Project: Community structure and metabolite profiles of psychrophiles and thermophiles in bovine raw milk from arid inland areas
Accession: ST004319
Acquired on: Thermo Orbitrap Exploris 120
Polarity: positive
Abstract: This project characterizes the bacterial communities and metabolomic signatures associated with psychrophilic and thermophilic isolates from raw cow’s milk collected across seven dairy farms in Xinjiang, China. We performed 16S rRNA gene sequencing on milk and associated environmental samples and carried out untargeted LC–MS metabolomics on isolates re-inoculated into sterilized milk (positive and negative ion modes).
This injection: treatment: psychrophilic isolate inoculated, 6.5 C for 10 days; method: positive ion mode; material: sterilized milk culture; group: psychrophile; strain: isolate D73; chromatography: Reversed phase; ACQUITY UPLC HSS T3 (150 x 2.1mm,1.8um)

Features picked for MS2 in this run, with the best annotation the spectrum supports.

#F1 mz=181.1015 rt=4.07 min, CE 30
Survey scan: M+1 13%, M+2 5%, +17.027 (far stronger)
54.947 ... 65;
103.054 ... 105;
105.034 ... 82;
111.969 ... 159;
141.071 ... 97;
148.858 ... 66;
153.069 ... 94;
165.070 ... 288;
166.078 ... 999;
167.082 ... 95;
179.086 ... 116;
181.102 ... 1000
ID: The ion is C14H13+. Confidence 1.00.
Assigned peaks: 181.102 C14H13+ (precursor); 166.078 C13H10+•; 165.070 C13H9+ (loss of CH4); 153.069 C12H9+ (loss of C2H4); 141.071 C11H9+ (loss of C3H4); 103.054 C8H7+ (loss of C6H6)

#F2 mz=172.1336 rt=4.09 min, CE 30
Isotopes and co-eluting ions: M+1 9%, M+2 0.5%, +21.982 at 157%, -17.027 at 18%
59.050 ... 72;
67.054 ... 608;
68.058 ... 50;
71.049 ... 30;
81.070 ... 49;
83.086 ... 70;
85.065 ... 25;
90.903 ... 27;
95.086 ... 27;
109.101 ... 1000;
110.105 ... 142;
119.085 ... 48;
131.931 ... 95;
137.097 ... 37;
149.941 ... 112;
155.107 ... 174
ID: The ion is C9H18NO2+. Confidence 1.00.
Assigned peaks: 155.107 C9H15O2+ (loss of NH3); 119.085 C9H11+ (loss of 2 H2O + NH3); 109.101 C8H13+ (loss of CH5NO2); 83.086 C6H11+ (loss of C3H7NO2); 81.070 C6H9+ (loss of C3H9NO2); 67.054 C5H7+; 59.050 C3H7O+

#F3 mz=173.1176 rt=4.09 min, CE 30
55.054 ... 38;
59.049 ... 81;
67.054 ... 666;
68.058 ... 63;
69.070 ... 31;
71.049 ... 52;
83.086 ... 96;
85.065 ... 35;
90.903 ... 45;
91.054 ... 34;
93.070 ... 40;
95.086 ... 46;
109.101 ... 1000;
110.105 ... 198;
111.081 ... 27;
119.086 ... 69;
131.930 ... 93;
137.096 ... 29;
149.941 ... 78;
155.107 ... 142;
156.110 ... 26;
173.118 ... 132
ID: C9H17O3+; most likely C9H16O3 as [M+H]+. No structure assigned. Confidence 0.93.
Assigned peaks: 173.118 C9H17O3+ (precursor); 155.107 C9H15O2+ (loss of H2O); 119.086 C9H11+ (loss of 3 H2O); 109.101 C8H13+ (loss of CH2O2 + H2O); 95.086 C7H11+ (loss of C2H6O3); 93.070 C7H9+ (loss of C2H8O3); 83.086 C6H11+ (loss of C3H6O3); 71.049 C4H7O+; 67.054 C5H7+; 59.049 C3H7O+
Ranked candidates for C9H16O3 [M+H]+: 0.14 FA 9:1+1O, O=CCCCCCCCC(=O)O; 0.86 something else

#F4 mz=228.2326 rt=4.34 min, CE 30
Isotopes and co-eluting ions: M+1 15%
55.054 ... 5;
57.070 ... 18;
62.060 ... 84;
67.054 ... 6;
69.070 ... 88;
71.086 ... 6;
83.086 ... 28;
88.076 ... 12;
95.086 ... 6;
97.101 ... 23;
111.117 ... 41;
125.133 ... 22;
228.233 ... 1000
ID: C14H30NO+; most likely C14H29NO as [M+H]+. No structure assigned. Confidence 0.98.
Assigned peaks: 228.233 C14H30NO+ (precursor); 125.133 C9H17+; 111.117 C8H15+; 97.101 C7H13+; 95.086 C7H11+; 88.076 C4H10NO+; 83.086 C6H11+; 71.086 C5H11+; 69.070 C5H9+; 67.054 C5H7+; 62.060 C2H8NO+; 57.070 C4H9+; 55.054 C4H7+

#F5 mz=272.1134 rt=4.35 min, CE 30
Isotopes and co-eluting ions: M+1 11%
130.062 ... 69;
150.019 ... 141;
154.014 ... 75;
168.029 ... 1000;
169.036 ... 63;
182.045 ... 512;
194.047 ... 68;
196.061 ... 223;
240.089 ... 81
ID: C12H18NO6+; most likely C12H17NO6 as [M+H]+. No structure assigned. Confidence 0.90.
Assigned peaks: 196.061 C9H10NO4+ (loss of C3H8O2); 182.045 C8H8NO4+ (loss of C4H10O2); 168.029 C7H6NO4+; 154.014 C6H4NO4+

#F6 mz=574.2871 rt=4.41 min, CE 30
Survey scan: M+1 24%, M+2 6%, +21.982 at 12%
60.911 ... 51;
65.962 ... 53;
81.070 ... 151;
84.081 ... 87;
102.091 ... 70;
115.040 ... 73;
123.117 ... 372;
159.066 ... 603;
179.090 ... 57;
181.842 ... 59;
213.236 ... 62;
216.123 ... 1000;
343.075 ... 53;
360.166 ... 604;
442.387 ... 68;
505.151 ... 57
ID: Ion formula probably C27H44NO12+. Confidence 0.78.
Assigned peaks: 360.166 C16H26NO8+; 216.123 C10H18NO4+; 159.066 C7H11O4+; 123.117 C9H15+; 115.040 C5H7O3+; 102.091 C5H12NO+; 84.081 C5H10N+; 81.070 C6H9+

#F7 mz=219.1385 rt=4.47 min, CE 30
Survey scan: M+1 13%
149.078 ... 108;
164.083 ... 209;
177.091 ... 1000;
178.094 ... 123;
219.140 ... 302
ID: The ion is C14H19O2+. Confidence 0.99.
Assigned peaks: 219.140 C14H19O2+ (precursor); 177.091 C11H13O2+ (loss of C3H6); 164.083 C10H12O2+•

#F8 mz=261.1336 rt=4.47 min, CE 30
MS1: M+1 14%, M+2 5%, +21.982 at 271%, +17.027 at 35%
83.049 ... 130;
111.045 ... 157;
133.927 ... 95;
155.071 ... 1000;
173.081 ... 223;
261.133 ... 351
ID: Ion formula probably C12H21O6+. Confidence 0.84.
Assigned peaks: 261.133 C12H21O6+ (precursor); 173.081 C8H13O4+ (loss of C4H8O2); 155.071 C8H11O3+; 111.045 C6H7O2+; 83.049 C5H7O+

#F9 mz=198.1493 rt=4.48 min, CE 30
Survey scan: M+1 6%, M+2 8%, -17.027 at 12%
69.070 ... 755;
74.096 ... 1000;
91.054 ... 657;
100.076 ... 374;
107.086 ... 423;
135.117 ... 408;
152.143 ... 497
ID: The ion is C11H20NO2+. Confidence 0.99.
Assigned peaks: 152.143 C10H18N+ (loss of CH2O2); 135.117 C10H15+ (loss of CH5NO2); 107.086 C8H11+ (loss of C3H9NO2); 100.076 C5H10NO+ (loss of C6H10O); 91.054 C7H7+; 74.096 C4H12N+; 69.070 C5H9+

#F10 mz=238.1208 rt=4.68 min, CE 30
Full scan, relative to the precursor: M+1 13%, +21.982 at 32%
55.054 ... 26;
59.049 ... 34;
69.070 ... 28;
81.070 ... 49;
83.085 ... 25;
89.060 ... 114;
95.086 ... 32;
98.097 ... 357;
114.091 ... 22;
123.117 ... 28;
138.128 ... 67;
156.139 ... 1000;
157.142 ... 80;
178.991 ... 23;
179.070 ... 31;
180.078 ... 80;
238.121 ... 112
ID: The ion is C11H21KNO2+. Another ion of the same compound would help confirm this. Confidence 0.96.
Assigned peaks: 238.121 C11H21KNO2+ (precursor); 180.078 C8H15KNO+ (loss of C3H6O); 156.139 C9H18NO+ (loss of C2H3KO); 138.128 C9H16N+ (loss of C2H5KO2); 98.097 C6H12N+; 81.070 C6H9+

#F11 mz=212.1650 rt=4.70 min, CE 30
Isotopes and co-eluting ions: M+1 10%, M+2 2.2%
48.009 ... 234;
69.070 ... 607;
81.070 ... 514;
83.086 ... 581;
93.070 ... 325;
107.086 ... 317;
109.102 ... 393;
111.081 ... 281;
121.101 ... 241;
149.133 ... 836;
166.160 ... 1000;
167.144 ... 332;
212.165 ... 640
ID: The ion is C12H22NO2+. Confidence 1.00.
Assigned peaks: 212.165 C12H22NO2+ (precursor); 167.144 C11H19O+ (loss of CH3NO); 166.160 C11H20N+ (loss of CH2O2); 149.133 C11H17+ (loss of CH5NO2); 121.101 C9H13+ (loss of C3H9NO2); 111.081 C7H11O+; 109.102 C8H13+; 107.086 C8H11+; 93.070 C7H9+; 83.086 C6H11+; 81.070 C6H9+; 69.070 C5H9+

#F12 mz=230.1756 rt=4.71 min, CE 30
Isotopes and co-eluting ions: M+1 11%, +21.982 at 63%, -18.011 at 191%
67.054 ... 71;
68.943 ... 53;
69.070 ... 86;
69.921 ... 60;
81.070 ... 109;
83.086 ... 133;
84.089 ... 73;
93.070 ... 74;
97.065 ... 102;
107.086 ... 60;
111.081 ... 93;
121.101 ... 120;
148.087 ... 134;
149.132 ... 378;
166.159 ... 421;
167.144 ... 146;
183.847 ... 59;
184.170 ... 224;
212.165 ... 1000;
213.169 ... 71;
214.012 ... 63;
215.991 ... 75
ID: C12H24NO3+; most likely C12H23NO3 as [M+H]+. No structure assigned. Class: Fatty Acyls. Confidence 0.94.
Assigned peaks: 212.165 C12H22NO2+ (loss of H2O); 184.170 C11H22NO+ (loss of CH2O2); 167.144 C11H19O+ (loss of CH5NO2); 166.159 C11H20N+ (loss of CH2O2 + H2O); 149.132 C11H17+ (loss of CH7NO3); 121.101 C9H13+; 111.081 C7H11O+; 107.086 C8H11+; 97.065 C6H9O+; 93.070 C7H9+; 83.086 C6H11+; 81.070 C6H9+; 69.070 C5H9+; 67.054 C5H7+
Ranked candidates for C12H23NO3 [M+H]+: 0.21 12-amino-12-oxododecanoic acid, NC(=O)CCCCCCCCCCC(=O)O (in silico); 0.79 something else

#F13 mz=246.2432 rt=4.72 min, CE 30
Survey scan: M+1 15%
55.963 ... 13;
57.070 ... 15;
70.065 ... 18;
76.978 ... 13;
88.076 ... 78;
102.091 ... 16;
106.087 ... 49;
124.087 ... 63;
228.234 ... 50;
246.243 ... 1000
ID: The ion is C14H32NO2+. Class: Fatty Acyls. Confidence 1.00.
Assigned peaks: 246.243 C14H32NO2+ (precursor); 57.070 C4H9+

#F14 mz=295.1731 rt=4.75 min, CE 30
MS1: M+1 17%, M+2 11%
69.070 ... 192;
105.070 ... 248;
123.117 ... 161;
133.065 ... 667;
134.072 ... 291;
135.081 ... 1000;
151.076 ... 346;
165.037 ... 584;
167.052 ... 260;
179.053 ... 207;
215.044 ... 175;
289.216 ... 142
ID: Ion formula probably C17H27O2S+. Confidence 0.79.
Assigned peaks: 179.053 C10H11OS+; 167.052 C9H11OS+; 165.037 C9H9OS+; 151.076 C9H11O2+; 135.081 C9H11O+; 134.072 C9H10O+•; 133.065 C9H9O+; 123.117 C9H15+; 105.070 C8H9+; 69.070 C5H9+

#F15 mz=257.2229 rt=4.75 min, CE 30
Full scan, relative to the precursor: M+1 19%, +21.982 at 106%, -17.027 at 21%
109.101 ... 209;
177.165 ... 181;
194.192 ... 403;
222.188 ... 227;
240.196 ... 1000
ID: The ion is C14H29N2O2+. Confidence 0.95.
Assigned peaks: 240.196 C14H26NO2+ (loss of NH3); 177.165 C13H21+ (loss of CH8N2O2); 109.101 C8H13+

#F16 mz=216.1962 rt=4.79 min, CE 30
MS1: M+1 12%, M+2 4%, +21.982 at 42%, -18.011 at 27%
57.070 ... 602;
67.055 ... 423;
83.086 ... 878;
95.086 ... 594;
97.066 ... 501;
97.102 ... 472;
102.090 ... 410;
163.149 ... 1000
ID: The ion is C12H26NO2+. Confidence 0.99.
Assigned peaks: 163.149 C12H19+ (loss of 2 H2O + NH3); 97.102 C7H13+; 97.066 C6H9O+; 95.086 C7H11+; 83.086 C6H11+; 67.055 C5H7+; 57.070 C4H9+
Ranked candidates: 0.04 11-aminododecanoic acid, CC(N)CCCCCCCCCC(=O)O as [M+H]+; 0.04 gamma-Dodecalactone, CCCCCCCCC1CCC(=O)O1 as [M+NH4]+; 0.03 Menthyl acetate, CC(=O)OC1CC(C)CCC1C(C)C as [M+NH4]+; 0.89 something else

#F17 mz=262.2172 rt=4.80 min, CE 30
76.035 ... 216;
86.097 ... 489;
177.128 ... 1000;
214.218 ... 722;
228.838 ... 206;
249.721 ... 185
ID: The ion is C17H28NO+. Confidence 0.94.
Assigned peaks: 177.128 C12H17O+ (loss of C5H11N); 86.097 C5H12N+
Ranked candidates for C17H27NO [M+H]+: 0.19 2-tert-butyl-4-methyl-6-(piperidin-1-ylmethyl)phenol, Cc1cc(CN2CCCCC2)c(O)c(C(C)(C)C)c1; 0.81 something else

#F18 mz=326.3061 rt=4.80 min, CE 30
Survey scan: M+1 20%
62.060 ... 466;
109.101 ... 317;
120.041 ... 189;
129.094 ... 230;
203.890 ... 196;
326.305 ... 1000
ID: N-acylethanolamine; NAE 18:1; C20H39NO2; [M+H]+.
Assigned peaks: 326.305 C20H40NO2+ (precursor); 109.101 C8H13+; 62.060 C2H8NO+

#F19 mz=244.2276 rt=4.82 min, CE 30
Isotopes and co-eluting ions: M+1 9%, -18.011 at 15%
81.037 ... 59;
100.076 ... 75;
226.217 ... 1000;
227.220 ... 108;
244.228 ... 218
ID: C14H30NO2+; most likely C14H29NO2 as [M+H]+. No structure assigned. Confidence 0.95.
Assigned peaks: 244.228 C14H30NO2+ (precursor); 226.217 C14H28NO+ (loss of H2O); 100.076 C5H10NO+

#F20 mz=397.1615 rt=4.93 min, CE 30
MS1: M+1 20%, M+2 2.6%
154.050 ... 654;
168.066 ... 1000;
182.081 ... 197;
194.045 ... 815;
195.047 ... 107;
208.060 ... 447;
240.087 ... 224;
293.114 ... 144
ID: The ion is C18H25N2O8+. Confidence 0.91.
Assigned peaks: 293.114 C14H17N2O5+; 240.087 C11H14NO5+; 208.060 C10H10NO4+; 194.045 C9H8NO4+; 182.081 C9H12NO3+; 168.066 C8H10NO3+; 154.050 C7H8NO3+

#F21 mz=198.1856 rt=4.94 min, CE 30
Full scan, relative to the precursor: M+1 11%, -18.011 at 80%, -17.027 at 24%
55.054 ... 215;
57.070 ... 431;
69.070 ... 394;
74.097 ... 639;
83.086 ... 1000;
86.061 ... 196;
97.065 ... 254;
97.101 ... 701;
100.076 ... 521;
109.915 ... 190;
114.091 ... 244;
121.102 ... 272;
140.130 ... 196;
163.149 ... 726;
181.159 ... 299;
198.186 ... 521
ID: The ion is C12H24NO+. Confidence 1.00.
Assigned peaks: 198.186 C12H24NO+ (precursor); 181.159 C12H21O+ (loss of NH3); 163.149 C12H19+ (loss of H2O + NH3); 121.102 C9H13+ (loss of C3H11NO); 114.091 C6H12NO+ (loss of C6H12); 100.076 C5H10NO+ (loss of C7H14); 97.101 C7H13+; 97.065 C6H9O+; 86.061 C4H8NO+; 83.086 C6H11+; 74.097 C4H12N+; 69.070 C5H9+; 57.070 C4H9+; 55.054 C4H7+

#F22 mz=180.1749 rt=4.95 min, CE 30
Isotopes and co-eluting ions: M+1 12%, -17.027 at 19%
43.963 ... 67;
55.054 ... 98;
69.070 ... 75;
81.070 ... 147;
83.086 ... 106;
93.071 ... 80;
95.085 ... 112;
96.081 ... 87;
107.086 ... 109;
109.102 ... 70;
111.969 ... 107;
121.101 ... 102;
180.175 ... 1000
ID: The ion is C12H22N+. Confidence 1.00.
Assigned peaks: 180.175 C12H22N+ (precursor); 121.101 C9H13+ (loss of C3H9N); 109.102 C8H13+ (loss of C4H9N); 107.086 C8H11+ (loss of C4H11N); 96.081 C6H10N+ (loss of C6H12); 95.085 C7H11+ (loss of C5H11N); 93.071 C7H9+ (loss of C5H13N); 83.086 C6H11+ (loss of C6H11N); 81.070 C6H9+ (loss of C6H13N); 69.070 C5H9+; 55.054 C4H7+

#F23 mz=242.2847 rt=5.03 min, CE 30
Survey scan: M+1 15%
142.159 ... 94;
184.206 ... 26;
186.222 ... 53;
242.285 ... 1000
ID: Tetrabutylammonium, CCCC[N+](CCCC)(CCCC)CCCC; C16H36N, [M]+. No standard was run. Class: Organonitrogen compounds. Confidence 0.95.
Assigned peaks: 242.285 C16H36N+ (precursor); 186.222 C12H28N+ (loss of C4H8); 184.206 C12H26N+ (loss of C4H10); 142.159 C9H20N+
Ranked candidates for C16H36N [M]+: 0.95 Tetrabutylammonium, CCCC[N+](CCCC)(CCCC)CCCC; 0.05 something else

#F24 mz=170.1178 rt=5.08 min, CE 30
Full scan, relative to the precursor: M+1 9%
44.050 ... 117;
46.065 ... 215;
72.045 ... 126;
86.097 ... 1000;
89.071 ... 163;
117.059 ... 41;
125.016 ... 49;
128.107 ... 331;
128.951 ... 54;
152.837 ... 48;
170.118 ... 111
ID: The ion is C9H16NO2+. Confidence 0.99.
Assigned peaks: 170.118 C9H16NO2+ (precursor); 128.107 C7H14NO+ (loss of C2H2O); 86.097 C5H12N+ (loss of C4H4O2); 72.045 C3H6NO+ (loss of C6H10O); 46.065 C2H8N+; 44.050 C2H6N+
Ranked candidates for C9H17NO3 [M+H-H2O]+: 0.10 3-[acetyl(butyl)amino]propanoic acid, CCCCN(CCC(=O)O)C(C)=O; 0.90 something else

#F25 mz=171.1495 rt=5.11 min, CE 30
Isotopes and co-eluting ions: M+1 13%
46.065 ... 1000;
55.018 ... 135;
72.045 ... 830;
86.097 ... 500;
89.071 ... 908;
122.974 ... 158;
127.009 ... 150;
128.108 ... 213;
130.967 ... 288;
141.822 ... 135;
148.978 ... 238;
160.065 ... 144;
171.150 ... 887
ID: The ion is C9H19N2O+. Confidence 0.96.
Assigned peaks: 171.150 C9H19N2O+ (precursor); 128.108 C7H14NO+ (loss of C2H5N); 89.071 C3H9N2O+ (loss of C6H10); 86.097 C5H12N+ (loss of C4H7NO); 72.045 C3H6NO+ (loss of C6H13N); 55.018 C3H3O+; 46.065 C2H8N+
